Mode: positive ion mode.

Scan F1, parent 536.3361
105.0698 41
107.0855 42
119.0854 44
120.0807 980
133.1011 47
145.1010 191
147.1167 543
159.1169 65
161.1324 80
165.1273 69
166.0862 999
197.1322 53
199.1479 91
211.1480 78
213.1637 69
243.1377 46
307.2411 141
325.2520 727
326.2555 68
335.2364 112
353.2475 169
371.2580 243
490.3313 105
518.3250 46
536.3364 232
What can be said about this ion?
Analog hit: Phe-gMCA | CC(CCC(=O)NC(Cc1ccccc1)C(=O)O)C1CCC2C3C(O)C(O)C4CC(O)CCC4(C)C3CCC12C | [M+H-2H2O]+ | delta +15.9949 | +O. Ion formula C33H46NO5+. Suggests an extra oxygen (hydroxylated or oxidized form). Treat the relationship as a lead only. Elutes at 5.8 min.
Peak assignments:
- 105.0698 C8H9+
- 107.0855 C8H11+
- 119.0854 C9H11+
- 120.0807 C8H10N+
- 133.1011 C10H13+
- 145.1010 C11H13+
- 147.1167 C11H15+
- 159.1169 C12H15+
- 161.1324 C12H17+
- 166.0862 C9H12NO2+
- 197.1322 C15H17+
- 199.1479 C15H19+
- 211.1480 C16H19+
- 213.1637 C16H21+
- 243.1377 C16H19O2+
- 307.2411 C23H31+
- 325.2520 C23H33O+
- 335.2364 C24H31O+
- 353.2475 C24H33O2+
- 371.2580 C24H35O3+
- 490.3313 C32H44NO3+
- 518.3250 C33H44NO4+
- 536.3364 C33H46NO5+ (precursor)

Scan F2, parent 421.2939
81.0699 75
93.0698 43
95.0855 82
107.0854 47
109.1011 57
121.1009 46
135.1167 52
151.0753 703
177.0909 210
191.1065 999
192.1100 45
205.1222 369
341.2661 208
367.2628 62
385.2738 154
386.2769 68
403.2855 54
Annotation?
Ion formula C25H41O5+; adduct and structure open. Elutes at 5.8 min.
Peak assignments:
- 81.0699 C6H9+
- 93.0698 C7H9+
- 95.0855 C7H11+
- 107.0854 C8H11+
- 109.1011 C8H13+
- 135.1167 C10H15+
- 151.0753 C9H11O2+
- 177.0909 C11H13O2+
- 191.1065 C12H15O2+
- 205.1222 C13H17O2+
- 367.2628 C25H35O2+
- 385.2738 C25H37O3+
- 403.2855 C25H39O4+

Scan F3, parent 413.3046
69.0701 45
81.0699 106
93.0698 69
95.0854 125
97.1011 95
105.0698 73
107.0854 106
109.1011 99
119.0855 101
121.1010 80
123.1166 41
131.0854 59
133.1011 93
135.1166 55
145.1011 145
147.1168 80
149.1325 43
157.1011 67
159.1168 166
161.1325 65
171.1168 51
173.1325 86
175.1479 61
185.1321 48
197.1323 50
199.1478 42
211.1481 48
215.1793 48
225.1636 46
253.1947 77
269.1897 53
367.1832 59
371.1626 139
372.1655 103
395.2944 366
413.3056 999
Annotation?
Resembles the [M+H-H2O]+ spectrum of 9-acetyl-17-hydroxy-10,14-dimethyl-20-oxahexacyclo[11.9.0.0<2,10>.0<4,9>.0<14, 19>.0<19,21>]docosane (CC(=O)C12CCCCC1CC1C3CC4OC45CC(O)CCC5(C)C3CCC12C, m/z 369.2788); the precursor differs by +C2H4O. That gives C27H41O3+. Treat the relationship as a lead only. Elutes at 5.8 min.
Peak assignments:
- 81.0699 C6H9+
- 93.0698 C7H9+
- 95.0854 C7H11+
- 105.0698 C8H9+
- 107.0854 C8H11+
- 109.1011 C8H13+
- 119.0855 C9H11+
- 131.0854 C10H11+
- 133.1011 C10H13+
- 135.1166 C10H15+
- 145.1011 C11H13+
- 147.1168 C11H15+
- 149.1325 C11H17+
- 157.1011 C12H13+
- 159.1168 C12H15+
- 161.1325 C12H17+
- 171.1168 C13H15+
- 173.1325 C13H17+
- 175.1479 C13H19+
- 185.1321 C14H17+
- 197.1323 C15H17+
- 199.1478 C15H19+
- 211.1481 C16H19+
- 225.1636 C17H21+
- 269.1897 C19H25O+
- 395.2944 C27H39O2+
- 413.3056 C27H41O3+ (precursor)

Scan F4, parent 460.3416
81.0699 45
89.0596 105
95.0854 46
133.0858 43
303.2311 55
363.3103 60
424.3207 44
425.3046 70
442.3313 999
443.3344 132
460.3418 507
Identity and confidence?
Ion formula C28H46NO4+; adduct and structure open. Elutes at 5.9 min.
Peak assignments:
- 81.0699 C6H9+
- 95.0854 C7H11+
- 303.2311 C20H31O2+
- 424.3207 C28H42NO2+
- 425.3046 C28H41O3+
- 442.3313 C28H44NO3+
- 460.3418 C28H46NO4+ (precursor)

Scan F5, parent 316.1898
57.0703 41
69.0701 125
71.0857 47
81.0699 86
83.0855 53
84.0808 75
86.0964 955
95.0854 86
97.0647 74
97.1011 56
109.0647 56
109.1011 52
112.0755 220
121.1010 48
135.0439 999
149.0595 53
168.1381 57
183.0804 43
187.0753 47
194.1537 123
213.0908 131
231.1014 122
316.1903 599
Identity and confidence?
C19H25NO3, [M+H]+: piperettine or an isomer (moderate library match). O=C(CCCCC=Cc1ccc2c(c1)OCO2)N1CCCCC1. (Benzodioxoles). Elutes at 5.9 min.
Peak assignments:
- 81.0699 C6H9+
- 84.0808 C5H10N+
- 86.0964 C5H12N+
- 112.0755 C6H10NO+
- 135.0439 C8H7O2+
- 187.0753 C12H11O2+
- 194.1537 C12H20NO+
- 213.0908 C14H13O2+
- 231.1014 C14H15O3+
- 316.1903 C19H26NO3+ (precursor)

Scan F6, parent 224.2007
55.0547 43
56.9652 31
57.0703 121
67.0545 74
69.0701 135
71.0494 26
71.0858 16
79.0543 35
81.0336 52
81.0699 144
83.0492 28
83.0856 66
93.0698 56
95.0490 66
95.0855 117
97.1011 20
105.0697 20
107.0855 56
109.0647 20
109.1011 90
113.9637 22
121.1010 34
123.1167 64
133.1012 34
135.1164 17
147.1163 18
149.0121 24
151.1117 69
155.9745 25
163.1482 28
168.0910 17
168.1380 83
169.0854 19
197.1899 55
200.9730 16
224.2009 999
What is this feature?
Ion formula C14H26NO+; adduct and structure open. Elutes at 6.0 min.
Peak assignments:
- 55.0547 C4H7+
- 57.0703 C4H9+
- 67.0545 C5H7+
- 69.0701 C5H9+
- 71.0494 C4H7O+
- 71.0858 C5H11+
- 79.0543 C6H7+
- 81.0336 C5H5O+
- 81.0699 C6H9+
- 83.0492 C5H7O+
- 83.0856 C6H11+
- 93.0698 C7H9+
- 95.0490 C6H7O+
- 95.0855 C7H11+
- 97.1011 C7H13+
- 105.0697 C8H9+
- 107.0855 C8H11+
- 109.0647 C7H9O+
- 109.1011 C8H13+
- 123.1167 C9H15+
- 135.1164 C10H15+
- 147.1163 C11H15+
- 151.1117 C10H15O+
- 163.1482 C12H19+
- 168.1380 C10H18NO+
- 197.1899 C13H25O+
- 224.2009 C14H26NO+ (precursor)

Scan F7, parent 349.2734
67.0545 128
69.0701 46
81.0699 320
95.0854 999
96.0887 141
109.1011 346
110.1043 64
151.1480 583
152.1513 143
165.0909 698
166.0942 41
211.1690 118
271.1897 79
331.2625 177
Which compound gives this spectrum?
Ion formula C22H37O3+; adduct and structure open. Elutes at 6.1 min.
Peak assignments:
- 67.0545 C5H7+
- 69.0701 C5H9+
- 81.0699 C6H9+
- 95.0854 C7H11+
- 109.1011 C8H13+
- 151.1480 C11H19+
- 165.0909 C10H13O2+
- 211.1690 C13H23O2+
- 331.2625 C22H35O2+

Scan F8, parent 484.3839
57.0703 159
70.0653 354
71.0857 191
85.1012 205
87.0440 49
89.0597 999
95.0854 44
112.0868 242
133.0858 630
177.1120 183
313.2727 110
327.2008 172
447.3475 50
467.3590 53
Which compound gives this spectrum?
Ion formula C24H54NO8+; adduct and structure open. Class: Organooxygen compounds. Elutes at 6.1 min.
Peak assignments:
- 57.0703 C4H9+
- 71.0857 C5H11+
- 85.1012 C6H13+
- 87.0440 C4H7O2+
- 89.0597 C4H9O2+
- 95.0854 C7H11+
- 133.0858 C6H13O3+
- 177.1120 C8H17O4+
- 327.2008 C14H31O8+
- 467.3590 C24H51O8+

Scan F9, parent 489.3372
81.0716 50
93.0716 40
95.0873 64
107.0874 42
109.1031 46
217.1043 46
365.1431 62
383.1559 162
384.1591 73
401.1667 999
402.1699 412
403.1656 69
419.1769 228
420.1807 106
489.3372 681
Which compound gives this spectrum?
No confident match or formula. Elutes at 6.1 min.

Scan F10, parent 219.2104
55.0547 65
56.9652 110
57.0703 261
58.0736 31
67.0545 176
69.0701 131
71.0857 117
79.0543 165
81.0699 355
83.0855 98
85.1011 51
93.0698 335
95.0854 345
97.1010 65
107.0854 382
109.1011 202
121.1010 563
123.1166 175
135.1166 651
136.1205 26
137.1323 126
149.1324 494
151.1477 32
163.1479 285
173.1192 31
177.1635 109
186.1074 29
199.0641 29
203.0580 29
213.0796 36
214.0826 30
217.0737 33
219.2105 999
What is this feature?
Ion formula C16H27+; adduct and structure open. Elutes at 6.2 min.
Peak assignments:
- 55.0547 C4H7+
- 57.0703 C4H9+
- 67.0545 C5H7+
- 69.0701 C5H9+
- 71.0857 C5H11+
- 79.0543 C6H7+
- 81.0699 C6H9+
- 83.0855 C6H11+
- 85.1011 C6H13+
- 93.0698 C7H9+
- 95.0854 C7H11+
- 97.1010 C7H13+
- 107.0854 C8H11+
- 109.1011 C8H13+
- 123.1166 C9H15+
- 135.1166 C10H15+
- 137.1323 C10H17+
- 149.1324 C11H17+
- 151.1477 C11H19+
- 163.1479 C12H19+
- 177.1635 C13H21+
- 219.2105 C16H27+ (precursor)

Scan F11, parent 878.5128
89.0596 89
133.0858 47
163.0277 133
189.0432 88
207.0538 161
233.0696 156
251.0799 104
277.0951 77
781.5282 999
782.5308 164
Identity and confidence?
No confident match or formula. Elutes at 6.2 min.

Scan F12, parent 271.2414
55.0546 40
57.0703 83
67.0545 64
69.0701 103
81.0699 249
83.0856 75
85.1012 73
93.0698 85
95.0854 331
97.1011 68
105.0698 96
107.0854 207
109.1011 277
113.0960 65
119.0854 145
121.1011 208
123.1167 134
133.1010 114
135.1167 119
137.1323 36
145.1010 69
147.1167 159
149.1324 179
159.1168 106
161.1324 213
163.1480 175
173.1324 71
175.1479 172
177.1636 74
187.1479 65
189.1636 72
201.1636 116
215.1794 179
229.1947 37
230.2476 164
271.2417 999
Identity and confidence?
Ion formula C20H31+; adduct and structure open. Elutes at 6.4 min.
Peak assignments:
- 55.0546 C4H7+
- 57.0703 C4H9+
- 67.0545 C5H7+
- 69.0701 C5H9+
- 81.0699 C6H9+
- 83.0856 C6H11+
- 85.1012 C6H13+
- 93.0698 C7H9+
- 95.0854 C7H11+
- 97.1011 C7H13+
- 105.0698 C8H9+
- 107.0854 C8H11+
- 109.1011 C8H13+
- 119.0854 C9H11+
- 123.1167 C9H15+
- 133.1010 C10H13+
- 135.1167 C10H15+
- 137.1323 C10H17+
- 145.1010 C11H13+
- 147.1167 C11H15+
- 149.1324 C11H17+
- 159.1168 C12H15+
- 161.1324 C12H17+
- 163.1480 C12H19+
- 173.1324 C13H17+
- 175.1479 C13H19+
- 177.1636 C13H21+
- 187.1479 C14H19+
- 189.1636 C14H21+
- 201.1636 C15H21+
- 215.1794 C16H23+
- 229.1947 C17H25+
- 271.2417 C20H31+ (precursor)

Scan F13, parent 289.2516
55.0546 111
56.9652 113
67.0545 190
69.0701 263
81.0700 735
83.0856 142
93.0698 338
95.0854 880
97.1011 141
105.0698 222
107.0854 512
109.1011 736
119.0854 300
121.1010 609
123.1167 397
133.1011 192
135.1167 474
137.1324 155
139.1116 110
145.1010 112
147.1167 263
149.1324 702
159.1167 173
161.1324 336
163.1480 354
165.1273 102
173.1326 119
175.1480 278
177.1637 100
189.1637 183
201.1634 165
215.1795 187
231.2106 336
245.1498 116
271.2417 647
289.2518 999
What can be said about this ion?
Ion formula C20H33O+; adduct and structure open. Elutes at 6.4 min.
Peak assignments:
- 55.0546 C4H7+
- 67.0545 C5H7+
- 69.0701 C5H9+
- 81.0700 C6H9+
- 83.0856 C6H11+
- 93.0698 C7H9+
- 95.0854 C7H11+
- 97.1011 C7H13+
- 105.0698 C8H9+
- 107.0854 C8H11+
- 109.1011 C8H13+
- 119.0854 C9H11+
- 123.1167 C9H15+
- 133.1011 C10H13+
- 135.1167 C10H15+
- 137.1324 C10H17+
- 139.1116 C9H15O+
- 145.1010 C11H13+
- 147.1167 C11H15+
- 149.1324 C11H17+
- 159.1167 C12H15+
- 161.1324 C12H17+
- 163.1480 C12H19+
- 165.1273 C11H17O+
- 173.1326 C13H17+
- 175.1480 C13H19+
- 177.1637 C13H21+
- 189.1637 C14H21+
- 201.1634 C15H21+
- 215.1795 C16H23+
- 231.2106 C17H27+
- 271.2417 C20H31+
- 289.2518 C20H33O+ (precursor)

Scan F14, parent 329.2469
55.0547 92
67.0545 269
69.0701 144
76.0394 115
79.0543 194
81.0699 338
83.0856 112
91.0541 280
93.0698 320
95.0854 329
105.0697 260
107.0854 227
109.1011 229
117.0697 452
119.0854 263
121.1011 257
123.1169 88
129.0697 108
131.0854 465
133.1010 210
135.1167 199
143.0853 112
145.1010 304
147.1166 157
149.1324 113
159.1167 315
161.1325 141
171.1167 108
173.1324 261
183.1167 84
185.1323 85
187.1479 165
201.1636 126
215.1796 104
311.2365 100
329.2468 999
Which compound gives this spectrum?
Ion formula C22H33O2+; adduct and structure open. Elutes at 6.4 min.
Peak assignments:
- 55.0547 C4H7+
- 67.0545 C5H7+
- 69.0701 C5H9+
- 79.0543 C6H7+
- 81.0699 C6H9+
- 83.0856 C6H11+
- 91.0541 C7H7+
- 93.0698 C7H9+
- 95.0854 C7H11+
- 105.0697 C8H9+
- 107.0854 C8H11+
- 109.1011 C8H13+
- 117.0697 C9H9+
- 119.0854 C9H11+
- 123.1169 C9H15+
- 129.0697 C10H9+
- 131.0854 C10H11+
- 133.1010 C10H13+
- 135.1167 C10H15+
- 143.0853 C11H11+
- 145.1010 C11H13+
- 147.1166 C11H15+
- 149.1324 C11H17+
- 159.1167 C12H15+
- 161.1325 C12H17+
- 171.1167 C13H15+
- 173.1324 C13H17+
- 183.1167 C14H15+
- 185.1323 C14H17+
- 187.1479 C14H19+
- 201.1636 C15H21+
- 215.1796 C16H23+
- 311.2365 C22H31O+
- 329.2468 C22H33O2+ (precursor)

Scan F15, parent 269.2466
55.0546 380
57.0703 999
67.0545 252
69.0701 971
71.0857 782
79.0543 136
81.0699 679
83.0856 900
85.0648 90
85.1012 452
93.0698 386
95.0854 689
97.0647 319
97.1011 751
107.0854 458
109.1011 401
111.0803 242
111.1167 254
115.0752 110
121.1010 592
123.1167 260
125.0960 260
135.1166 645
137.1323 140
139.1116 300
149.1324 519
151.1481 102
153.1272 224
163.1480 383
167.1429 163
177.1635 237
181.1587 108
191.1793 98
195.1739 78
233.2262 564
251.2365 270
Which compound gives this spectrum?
Ion formula C17H33O2+; adduct and structure open. Class: Fatty Acyls. Elutes at 6.5 min.
Peak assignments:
- 55.0546 C4H7+
- 57.0703 C4H9+
- 67.0545 C5H7+
- 69.0701 C5H9+
- 71.0857 C5H11+
- 79.0543 C6H7+
- 81.0699 C6H9+
- 83.0856 C6H11+
- 85.0648 C5H9O+
- 85.1012 C6H13+
- 93.0698 C7H9+
- 95.0854 C7H11+
- 97.0647 C6H9O+
- 97.1011 C7H13+
- 107.0854 C8H11+
- 109.1011 C8H13+
- 111.0803 C7H11O+
- 111.1167 C8H15+
- 115.0752 C6H11O2+
- 123.1167 C9H15+
- 125.0960 C8H13O+
- 135.1166 C10H15+
- 137.1323 C10H17+
- 139.1116 C9H15O+
- 151.1481 C11H19+
- 153.1272 C10H17O+
- 167.1429 C11H19O+
- 181.1587 C12H21O+
- 191.1793 C14H23+
- 195.1739 C13H23O+
- 233.2262 C17H29+
- 251.2365 C17H31O+
Candidates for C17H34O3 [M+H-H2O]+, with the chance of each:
- methyl 7-hydroxyhexadecanoate, CCCCCCCCCC(O)CCCCCC(=O)OC: 0.07
- methyl 10-hydroxyhexadecanoate, CCCCCCC(O)CCCCCCCCC(=O)OC: 0.07
- methyl 8-hydroxyhexadecanoate, CCCCCCCCC(O)CCCCCCC(=O)OC: 0.06
- methyl 6-hydroxyhexadecanoate, CCCCCCCCCCC(O)CCCCC(=O)OC: 0.05
- methyl 9-hydroxyhexadecanoate, CCCCCCCC(O)CCCCCCCC(=O)OC: 0.03
- other: 0.72

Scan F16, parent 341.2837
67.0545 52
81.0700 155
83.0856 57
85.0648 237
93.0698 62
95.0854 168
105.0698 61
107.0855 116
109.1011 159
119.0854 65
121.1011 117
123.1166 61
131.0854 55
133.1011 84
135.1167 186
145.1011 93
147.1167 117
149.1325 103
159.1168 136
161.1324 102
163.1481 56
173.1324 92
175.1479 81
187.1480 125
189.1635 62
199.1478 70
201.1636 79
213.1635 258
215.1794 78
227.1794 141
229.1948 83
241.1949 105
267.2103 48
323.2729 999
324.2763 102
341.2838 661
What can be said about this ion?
Ion formula C24H37O+; adduct and structure open. Class: Steroids and steroid derivatives. Elutes at 6.7 min.
Peak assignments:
- 67.0545 C5H7+
- 81.0700 C6H9+
- 83.0856 C6H11+
- 85.0648 C5H9O+
- 93.0698 C7H9+
- 95.0854 C7H11+
- 105.0698 C8H9+
- 107.0855 C8H11+
- 109.1011 C8H13+
- 119.0854 C9H11+
- 123.1166 C9H15+
- 131.0854 C10H11+
- 133.1011 C10H13+
- 135.1167 C10H15+
- 145.1011 C11H13+
- 147.1167 C11H15+
- 149.1325 C11H17+
- 159.1168 C12H15+
- 161.1324 C12H17+
- 163.1481 C12H19+
- 173.1324 C13H17+
- 175.1479 C13H19+
- 187.1480 C14H19+
- 189.1635 C14H21+
- 199.1478 C15H19+
- 201.1636 C15H21+
- 213.1635 C16H21+
- 215.1794 C16H23+
- 227.1794 C17H23+
- 229.1948 C17H25+
- 241.1949 C18H25+
- 267.2103 C20H27+
- 323.2729 C24H35+
- 341.2838 C24H37O+ (precursor)

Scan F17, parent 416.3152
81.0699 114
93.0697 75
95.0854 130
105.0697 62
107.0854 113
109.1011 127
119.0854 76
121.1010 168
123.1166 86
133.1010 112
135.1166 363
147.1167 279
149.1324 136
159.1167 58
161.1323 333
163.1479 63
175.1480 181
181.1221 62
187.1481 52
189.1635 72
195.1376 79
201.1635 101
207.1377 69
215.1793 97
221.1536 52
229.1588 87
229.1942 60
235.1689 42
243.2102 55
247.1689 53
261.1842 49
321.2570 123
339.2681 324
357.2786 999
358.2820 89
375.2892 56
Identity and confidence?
Ion formula C26H42NO3+; adduct and structure open. Class: Steroids and steroid derivatives. Elutes at 6.8 min.
Peak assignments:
- 81.0699 C6H9+
- 93.0697 C7H9+
- 95.0854 C7H11+
- 105.0697 C8H9+
- 107.0854 C8H11+
- 109.1011 C8H13+
- 119.0854 C9H11+
- 123.1166 C9H15+
- 133.1010 C10H13+
- 135.1166 C10H15+
- 147.1167 C11H15+
- 149.1324 C11H17+
- 159.1167 C12H15+
- 161.1323 C12H17+
- 163.1479 C12H19+
- 175.1480 C13H19+
- 181.1221 C11H17O2+
- 187.1481 C14H19+
- 189.1635 C14H21+
- 195.1376 C12H19O2+
- 201.1635 C15H21+
- 207.1377 C13H19O2+
- 215.1793 C16H23+
- 221.1536 C14H21O2+
- 229.1588 C16H21O+
- 229.1942 C17H25+
- 235.1689 C15H23O2+
- 243.2102 C18H27+
- 247.1689 C16H23O2+
- 261.1842 C17H25O2+
- 321.2570 C24H33+
- 339.2681 C24H35O+
- 357.2786 C24H37O2+
- 375.2892 C24H39O3+

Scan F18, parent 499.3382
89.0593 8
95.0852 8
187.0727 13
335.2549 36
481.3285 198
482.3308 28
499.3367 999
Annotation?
Likely formula C29H48O5 ([M+Na]+, ion C29H48NaO5+). Class: Prenol lipids. Elutes at 6.9 min.
Peak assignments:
- 95.0852 C7H11+
- 187.0727 C10H12NaO2+
- 335.2549 C19H36NaO3+
- 481.3285 C29H46NaO4+
- 499.3367 C29H48NaO5+ (precursor)
Candidates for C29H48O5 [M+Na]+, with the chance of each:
- CC1=C(C)C(=O)C(CCC(C)(O)CCCC(C)CCCC(C)CCCC(C)C(=O)O)=C(C)C1=O: 0.21
- Cc1c(C)c2c(c(C)c1O)CCC(C)(CCCC(C)CCCC(C)(O)CCCC(C)C(=O)O)O2 (in silico): 0.09
- other: 0.70

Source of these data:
Organism or sample type: Homo sapiens
Acquired on: Q Exactive
Study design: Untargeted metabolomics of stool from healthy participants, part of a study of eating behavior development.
Clinical group: healthy
Method: C18 RP-UHPLC, Q Exactive, positive mode
Material: stool
Extract: ethanol-water (9:1)
Dataset: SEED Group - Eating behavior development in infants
